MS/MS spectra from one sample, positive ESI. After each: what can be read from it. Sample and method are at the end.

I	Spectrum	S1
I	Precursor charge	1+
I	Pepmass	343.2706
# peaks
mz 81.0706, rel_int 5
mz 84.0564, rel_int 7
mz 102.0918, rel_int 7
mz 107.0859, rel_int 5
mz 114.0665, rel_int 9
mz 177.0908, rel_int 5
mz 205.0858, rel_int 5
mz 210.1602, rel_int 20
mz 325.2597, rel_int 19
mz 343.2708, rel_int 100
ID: Formula C17H34N4O3 ([M+H]+), rings plus double bonds: 3. No structure assigned. Retention time: 6.0 min.
Peaks:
m/z 343.2708 precursor
m/z 325.2597 C17H33N4O2+ loss of H2O
m/z 210.1602 C11H20N3O+
m/z 177.0908 C11H13O2+
m/z 114.0665 C4H8N3O+
m/z 107.0859 C8H11+
m/z 102.0918 C5H12NO+
m/z 84.0564 C3H6N3+
m/z 81.0706 C6H9+

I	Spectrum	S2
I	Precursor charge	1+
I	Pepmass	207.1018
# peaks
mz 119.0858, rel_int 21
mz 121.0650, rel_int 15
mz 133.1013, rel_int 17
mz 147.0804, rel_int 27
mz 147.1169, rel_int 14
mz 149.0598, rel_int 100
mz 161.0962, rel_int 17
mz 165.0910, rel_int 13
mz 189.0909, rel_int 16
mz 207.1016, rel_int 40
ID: Composition C12H15O3+; not identified further. Retention time: 6.8 min.
Peaks:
m/z 207.1016 precursor
m/z 189.0909 C12H13O2+ loss of H2O
m/z 165.0910 C10H13O2+ loss of C2H2O
m/z 161.0962 C11H13O+ loss of CH2O2
m/z 149.0598 C9H9O2+ loss of C3H6O
m/z 147.0804 C10H11O+ loss of C2H4O2
m/z 121.0650 C8H9O+ loss of C4H6O2
m/z 119.0858 C9H11+ loss of C3H4O3

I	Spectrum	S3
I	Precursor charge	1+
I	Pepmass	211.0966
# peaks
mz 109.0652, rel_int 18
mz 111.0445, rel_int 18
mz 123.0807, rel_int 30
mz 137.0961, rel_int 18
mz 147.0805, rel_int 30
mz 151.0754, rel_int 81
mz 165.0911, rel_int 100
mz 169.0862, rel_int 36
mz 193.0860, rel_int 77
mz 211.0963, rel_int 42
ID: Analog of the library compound (CC(C(=O)O)=C1CCC2(C)CCC(=O)C(C)C2C1=O); mass difference -54.0470, -C4H6. Ion C11H15O4+, neutral C11H14O4. The scaffold is a hypothesis. Retention time: 6.7 min.
Peaks:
m/z 211.0963 precursor
m/z 193.0860 C11H13O3+ loss of H2O
m/z 165.0911 C10H13O2+ loss of CH2O2
m/z 151.0754 C9H11O2+ loss of C2H4O2
m/z 147.0805 C10H11O+ loss of CH2O2 + H2O
m/z 137.0961 C9H13O+ loss of C2H2O3
m/z 109.0652 C7H9O+

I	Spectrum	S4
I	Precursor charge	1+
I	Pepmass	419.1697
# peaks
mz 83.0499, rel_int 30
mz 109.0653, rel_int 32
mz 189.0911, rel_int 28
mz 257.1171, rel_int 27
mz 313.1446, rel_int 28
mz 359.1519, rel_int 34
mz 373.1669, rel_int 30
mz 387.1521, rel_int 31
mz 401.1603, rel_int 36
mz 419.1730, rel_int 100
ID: Composition C22H27O8+; not identified further. Retention time: 5.9 min.
Structure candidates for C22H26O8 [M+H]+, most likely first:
pseudolaric acid C2, CC(=O)OC12CCC(C(=O)O)=CCC13CCC2C(C)(C=CC=C(C)C(=O)O)OC3=O: 0.06
CC(=O)OC1CC(C(=O)O)C2(C)CCC3C(=O)OC(c4ccoc4)CC3(C)C2C1=O: 0.05
COC(=O)C1CC(OC=O)C(=O)C2C1(C)CCC1C(=O)OC(c3ccoc3)CC12C: 0.05
CC(=O)OC1C2C=C3C(=O)C4(C)CC(C)C(O)(O4)C4C(=O)OC25CC(C)C1(C)OC345: 0.04
none of these: 0.80
Peaks:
m/z 419.1730 precursor
m/z 401.1603 C22H25O7+ loss of H2O
m/z 373.1669 C21H25O6+ loss of CH2O2
m/z 313.1446 C19H21O4+
m/z 257.1171 C16H17O3+
m/z 189.0911 C12H13O2+
m/z 109.0653 C7H9O+
m/z 83.0499 C5H7O+

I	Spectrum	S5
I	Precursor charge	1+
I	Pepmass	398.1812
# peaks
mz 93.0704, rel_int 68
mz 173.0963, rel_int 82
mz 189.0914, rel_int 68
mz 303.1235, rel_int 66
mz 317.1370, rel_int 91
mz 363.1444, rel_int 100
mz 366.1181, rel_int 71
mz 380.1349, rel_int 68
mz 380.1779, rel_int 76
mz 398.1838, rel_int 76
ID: Composition C19H28NO8+; not identified further. Retention time: 5.4 min.
Peaks:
m/z 398.1838 precursor
m/z 363.1444 C19H23O7+ loss of H2O + NH3
m/z 303.1235 C17H19O5+ loss of C2H9NO3
m/z 189.0914 C12H13O2+
m/z 173.0963 C12H13O+
m/z 93.0704 C7H9+

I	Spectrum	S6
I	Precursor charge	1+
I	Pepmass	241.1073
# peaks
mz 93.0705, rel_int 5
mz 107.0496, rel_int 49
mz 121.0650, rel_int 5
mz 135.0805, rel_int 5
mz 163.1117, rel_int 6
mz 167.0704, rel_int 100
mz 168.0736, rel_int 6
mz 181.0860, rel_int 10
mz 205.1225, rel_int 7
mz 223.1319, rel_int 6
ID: C12H17O5+; most likely C12H16O5 as [M+H]+. No structure assigned. Retention time: 6.8 min.
Structure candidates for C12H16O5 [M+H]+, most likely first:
methyl 3-[5-(3-methoxy-3-oxopropyl)furan-2-yl]propanoate, COC(=O)CCc1ccc(CCC(=O)OC)o1: 0.10
none of these: 0.90
Peaks:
m/z 181.0860 C10H13O3+ loss of C2H4O2
m/z 167.0704 C9H11O3+ loss of C3H6O2
m/z 163.1117 C11H15O+ loss of CH2O4
m/z 135.0805 C9H11O+
m/z 121.0650 C8H9O+
m/z 107.0496 C7H7O+
m/z 93.0705 C7H9+

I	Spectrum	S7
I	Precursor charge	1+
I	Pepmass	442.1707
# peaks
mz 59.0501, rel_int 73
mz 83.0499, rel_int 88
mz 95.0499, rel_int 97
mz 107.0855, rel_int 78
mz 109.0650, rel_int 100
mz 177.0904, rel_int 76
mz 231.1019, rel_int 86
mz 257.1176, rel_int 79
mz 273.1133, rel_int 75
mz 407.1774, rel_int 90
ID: C20H28NO10+; most likely C20H24O10 as [M+NH4]+. No structure assigned. Retention time: 5.7 min.
Peaks:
m/z 273.1133 C16H17O4+
m/z 257.1176 C16H17O3+
m/z 231.1019 C14H15O3+
m/z 109.0650 C7H9O+
m/z 107.0855 C8H11+
m/z 95.0499 C6H7O+
m/z 83.0499 C5H7O+
m/z 59.0501 C3H7O+

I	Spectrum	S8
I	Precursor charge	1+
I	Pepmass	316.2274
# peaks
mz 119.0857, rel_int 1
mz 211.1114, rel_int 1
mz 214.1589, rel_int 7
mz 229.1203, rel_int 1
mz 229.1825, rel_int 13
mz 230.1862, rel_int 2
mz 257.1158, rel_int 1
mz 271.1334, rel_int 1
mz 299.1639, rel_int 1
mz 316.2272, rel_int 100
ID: Composition C20H30NO2+; not identified further. Retention time: 6.4 min.
Peaks:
m/z 316.2272 precursor
m/z 229.1825 C16H23N+•
m/z 214.1589 C15H20N+
m/z 119.0857 C9H11+

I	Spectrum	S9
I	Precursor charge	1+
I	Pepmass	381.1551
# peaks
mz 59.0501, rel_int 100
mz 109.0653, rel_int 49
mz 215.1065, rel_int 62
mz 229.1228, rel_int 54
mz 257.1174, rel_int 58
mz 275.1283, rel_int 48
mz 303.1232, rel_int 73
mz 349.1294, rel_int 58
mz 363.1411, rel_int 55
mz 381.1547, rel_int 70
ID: C19H25O8+; most likely C19H24O8 as [M+H]+. No structure assigned. Retention time: 6.4 min.
Peaks:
m/z 381.1547 precursor
m/z 349.1294 C18H21O7+ loss of CH4O
m/z 303.1232 C17H19O5+ loss of C2H6O3
m/z 275.1283 C16H19O4+
m/z 257.1174 C16H17O3+
m/z 229.1228 C15H17O2+
m/z 215.1065 C14H15O2+
m/z 109.0653 C7H9O+
m/z 59.0501 C3H7O+

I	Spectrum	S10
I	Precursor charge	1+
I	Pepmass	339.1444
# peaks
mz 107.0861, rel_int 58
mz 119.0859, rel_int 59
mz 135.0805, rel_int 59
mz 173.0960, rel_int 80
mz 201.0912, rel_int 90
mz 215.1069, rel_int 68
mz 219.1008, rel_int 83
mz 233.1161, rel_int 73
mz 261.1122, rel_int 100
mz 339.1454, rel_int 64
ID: C17H23O7+; most likely C17H22O7 as [M+H]+. No structure assigned. Retention time: 6.9 min.
Peaks:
m/z 339.1454 precursor
m/z 261.1122 C15H17O4+ loss of C2H6O3
m/z 215.1069 C14H15O2+
m/z 201.0912 C13H13O2+
m/z 173.0960 C12H13O+
m/z 135.0805 C9H11O+
m/z 119.0859 C9H11+
m/z 107.0861 C8H11+

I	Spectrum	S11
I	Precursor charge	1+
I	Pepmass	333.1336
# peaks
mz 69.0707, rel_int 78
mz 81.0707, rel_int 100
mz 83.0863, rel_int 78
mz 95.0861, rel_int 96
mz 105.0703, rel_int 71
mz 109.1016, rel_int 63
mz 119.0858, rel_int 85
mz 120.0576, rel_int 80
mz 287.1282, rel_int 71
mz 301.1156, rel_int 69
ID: Composition C18H21O6+; not identified further. Retention time: 5.6 min.
Peaks:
m/z 287.1282 C17H19O4+ loss of CH2O2
m/z 120.0576 C8H8O+•
m/z 119.0858 C9H11+
m/z 109.1016 C8H13+
m/z 105.0703 C8H9+
m/z 95.0861 C7H11+
m/z 83.0863 C6H11+
m/z 81.0707 C6H9+
m/z 69.0707 C5H9+

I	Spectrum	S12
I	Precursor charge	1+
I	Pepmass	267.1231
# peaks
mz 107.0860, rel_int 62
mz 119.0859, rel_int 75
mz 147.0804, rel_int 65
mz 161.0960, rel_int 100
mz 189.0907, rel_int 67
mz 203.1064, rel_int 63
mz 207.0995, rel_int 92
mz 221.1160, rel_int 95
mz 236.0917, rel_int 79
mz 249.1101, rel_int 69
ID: C14H19O5+; most likely C14H18O5 as [M+H]+. No structure assigned. Retention time: 5.5 min.
Peaks:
m/z 203.1064 C13H15O2+ loss of CH2O2 + H2O
m/z 189.0907 C12H13O2+ loss of C2H6O3
m/z 161.0960 C11H13O+
m/z 147.0804 C10H11O+
m/z 119.0859 C9H11+
m/z 107.0860 C8H11+

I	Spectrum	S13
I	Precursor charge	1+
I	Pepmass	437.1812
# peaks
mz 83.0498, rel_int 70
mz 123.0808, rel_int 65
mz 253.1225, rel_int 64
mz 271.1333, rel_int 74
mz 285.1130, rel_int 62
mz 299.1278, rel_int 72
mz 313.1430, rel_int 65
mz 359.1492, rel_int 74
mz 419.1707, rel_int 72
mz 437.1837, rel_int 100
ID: C22H29O9+; most likely C22H28O9 as [M+H]+. No structure assigned. Retention time: 6.6 min.
Structure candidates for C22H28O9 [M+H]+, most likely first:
COC1C(=O)OC2OC34C(=O)OC5CC(C(C)(C)C)C21C53CC1OC(=O)C(C)C14OC: 0.15
none of these: 0.85
Peaks:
m/z 437.1837 precursor
m/z 419.1707 C22H27O8+ loss of H2O
m/z 359.1492 C20H23O6+ loss of C2H6O3
m/z 299.1278 C18H19O4+
m/z 285.1130 C17H17O4+
m/z 271.1333 C17H19O3+
m/z 253.1225 C17H17O2+
m/z 83.0498 C5H7O+

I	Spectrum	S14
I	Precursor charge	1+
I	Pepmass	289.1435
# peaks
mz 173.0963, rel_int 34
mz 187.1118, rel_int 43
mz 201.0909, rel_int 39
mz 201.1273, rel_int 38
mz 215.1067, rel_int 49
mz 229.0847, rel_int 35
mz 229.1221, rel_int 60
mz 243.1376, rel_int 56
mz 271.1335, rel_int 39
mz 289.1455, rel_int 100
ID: Composition C17H21O4+; not identified further. Retention time: 6.6 min.
Peaks:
m/z 289.1455 precursor
m/z 271.1335 C17H19O3+ loss of H2O
m/z 229.1221 C15H17O2+ loss of C2H4O2
m/z 215.1067 C14H15O2+ loss of C3H6O2
m/z 201.1273 C14H17O+ loss of C3H4O3
m/z 201.0909 C13H13O2+ loss of C4H8O2
m/z 187.1118 C13H15O+
m/z 173.0963 C12H13O+

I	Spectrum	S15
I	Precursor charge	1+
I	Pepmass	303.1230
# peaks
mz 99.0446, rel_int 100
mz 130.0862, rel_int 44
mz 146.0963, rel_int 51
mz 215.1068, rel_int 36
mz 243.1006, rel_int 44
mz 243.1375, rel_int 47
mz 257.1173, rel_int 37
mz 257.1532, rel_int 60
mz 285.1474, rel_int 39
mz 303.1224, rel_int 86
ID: Composition C17H19O5+; not identified further. Retention time: 6.9 min.
Peaks:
m/z 303.1224 precursor
m/z 257.1173 C16H17O3+ loss of CH2O2
m/z 215.1068 C14H15O2+ loss of C3H4O3
m/z 99.0446 C5H7O2+

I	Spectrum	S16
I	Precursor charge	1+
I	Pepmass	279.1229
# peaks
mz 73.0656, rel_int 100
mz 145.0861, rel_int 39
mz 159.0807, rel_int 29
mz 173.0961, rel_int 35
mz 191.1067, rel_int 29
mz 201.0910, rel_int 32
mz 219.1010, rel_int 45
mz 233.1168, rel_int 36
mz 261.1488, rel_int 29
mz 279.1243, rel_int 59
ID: C15H19O5+; most likely C15H18O5 as [M+H]+. No structure assigned. Retention time: 6.6 min.
Peaks:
m/z 279.1243 precursor
m/z 201.0910 C13H13O2+ loss of C2H6O3
m/z 191.1067 C12H15O2+ loss of C3H4O3
m/z 173.0961 C12H13O+
m/z 159.0807 C11H11O+
m/z 145.0861 C7H13O3+
m/z 73.0656 C4H9O+

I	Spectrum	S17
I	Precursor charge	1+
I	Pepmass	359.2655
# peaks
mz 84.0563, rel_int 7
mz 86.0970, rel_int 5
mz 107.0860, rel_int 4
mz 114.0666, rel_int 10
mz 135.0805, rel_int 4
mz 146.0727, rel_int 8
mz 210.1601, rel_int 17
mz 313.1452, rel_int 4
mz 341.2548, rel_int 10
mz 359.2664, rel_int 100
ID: Tentative composition C17H35N4O4+. Retention time: 5.6 min.
Peaks:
m/z 359.2664 precursor
m/z 341.2548 C17H33N4O3+ loss of H2O
m/z 210.1601 C11H20N3O+
m/z 135.0805 C9H11O+
m/z 114.0666 C4H8N3O+
m/z 107.0860 C8H11+
m/z 86.0970 C5H12N+
m/z 84.0563 C3H6N3+

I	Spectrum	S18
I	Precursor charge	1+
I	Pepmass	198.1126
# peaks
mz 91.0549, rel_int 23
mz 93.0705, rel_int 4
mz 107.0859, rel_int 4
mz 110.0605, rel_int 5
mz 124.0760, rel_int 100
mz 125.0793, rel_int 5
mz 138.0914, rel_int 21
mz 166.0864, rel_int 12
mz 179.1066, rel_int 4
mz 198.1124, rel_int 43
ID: Composition C10H16NO3+; not identified further. Retention time: 5.6 min.
Peaks:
m/z 198.1124 precursor
m/z 166.0864 C9H12NO2+ loss of CH4O
m/z 138.0914 C8H12NO+ loss of C2H4O2
m/z 124.0760 C7H10NO+ loss of C3H6O2
m/z 110.0605 C6H8NO+ loss of C4H8O2
m/z 93.0705 C7H9+
m/z 91.0549 C7H7+

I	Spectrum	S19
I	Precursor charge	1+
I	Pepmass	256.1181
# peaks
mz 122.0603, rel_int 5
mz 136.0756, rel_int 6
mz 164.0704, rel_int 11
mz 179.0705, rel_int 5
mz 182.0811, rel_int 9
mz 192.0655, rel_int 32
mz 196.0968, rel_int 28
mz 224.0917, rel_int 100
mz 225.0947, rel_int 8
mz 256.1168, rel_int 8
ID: C12H18NO5+; most likely C12H17NO5 as [M+H]+. No structure assigned. Retention time: 5.3 min.
Structure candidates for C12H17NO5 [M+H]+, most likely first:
COC(=O)CCC1(C)C=C(CC(=O)OC)NC1=O: 0.08
COC(=O)C=C1CNC(=O)C1(C)CCC(=O)OC: 0.06
COC(=O)CCC1C(=O)NC2(C)OC(=O)CC12C: 0.04
none of these: 0.82
Peaks:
m/z 256.1168 precursor
m/z 224.0917 C11H14NO4+ loss of CH4O
m/z 196.0968 C10H14NO3+ loss of C2H4O2
m/z 192.0655 C10H10NO3+ loss of C2H8O2
m/z 182.0811 C9H12NO3+ loss of C3H6O2
m/z 179.0705 C10H11O3+ loss of C2H7NO2
m/z 164.0704 C9H10NO2+ loss of C3H8O3
m/z 136.0756 C8H10NO+
m/z 122.0603 C7H8NO+

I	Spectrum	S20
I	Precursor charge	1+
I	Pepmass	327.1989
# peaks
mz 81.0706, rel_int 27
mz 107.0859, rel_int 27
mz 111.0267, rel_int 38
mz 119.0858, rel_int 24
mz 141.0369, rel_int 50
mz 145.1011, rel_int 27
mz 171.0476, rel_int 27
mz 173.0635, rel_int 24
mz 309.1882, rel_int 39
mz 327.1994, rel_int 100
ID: Composition C18H31O3S+; not identified further. Retention time: 5.4 min.
Peaks:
m/z 327.1994 precursor
m/z 309.1882 C18H29O2S+ loss of H2O
m/z 173.0635 C8H13O2S+
m/z 171.0476 C8H11O2S+
m/z 145.1011 C11H13+
m/z 141.0369 C7H9OS+
m/z 119.0858 C9H11+
m/z 111.0267 C6H7S+
m/z 107.0859 C8H11+
m/z 81.0706 C6H9+

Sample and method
Listed for the study as a whole: Synechococcus, environmental samples
Acquired on: Q Exactive
Method: Neg mode, MS1
Material: marine DOM
Data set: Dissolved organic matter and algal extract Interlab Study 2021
